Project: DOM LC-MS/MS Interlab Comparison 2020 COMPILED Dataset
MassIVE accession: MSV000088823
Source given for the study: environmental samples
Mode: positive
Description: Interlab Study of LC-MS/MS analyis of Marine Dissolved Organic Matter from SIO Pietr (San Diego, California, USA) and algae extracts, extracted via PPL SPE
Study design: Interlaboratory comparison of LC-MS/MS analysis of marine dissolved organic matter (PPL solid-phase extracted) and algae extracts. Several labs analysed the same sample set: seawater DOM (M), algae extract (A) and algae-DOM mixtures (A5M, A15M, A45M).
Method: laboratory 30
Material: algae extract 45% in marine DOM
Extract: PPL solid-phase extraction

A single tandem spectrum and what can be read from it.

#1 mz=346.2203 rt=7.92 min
strong (>30%): 85.064 [C5H9O+] 251.163 [C15H23O3+] 261.147 [C16H21O3+] 265.142 [C15H21O4+] 279.158 [C16H23O4+] 293.173 [C17H25O4+]
medium (5-30%): 71.085 [C5H11+] 81.070 [C6H9+] 95.085 [C7H11+] 97.064 [C6H9O+] 99.080 [C6H11O+] 101.059 [C5H9O2+] 109.064 [C7H9O+] 109.101 [C8H13+] 111.043 [C6H7O2+] 111.080 [C7H11O+] 137.095 [C9H13O+] 141.090 [C8H13O2+] 173.131 [C13H17+] 201.127 [C14H17O+] 219.137 [C14H19O2+] 229.121 [C15H17O2+] 233.153 [C15H21O2+] 237.147 [C14H21O3+] 247.131 [C15H19O3+] 297.169 311.187 329.170
weak (<5%): 95.049 [C6H7O+] 99.044 [C5H7O2+] 123.080 [C8H11O+] 125.059 [C7H9O2+] 135.116 [C10H15+] 151.074 [C9H11O2+] 159.116 [C12H15+] 262.143 [C15H20NO3+]
Likely formula C17H28O6 ([M+NH4]+, ion C17H32NO6+). Confidence 0.99.
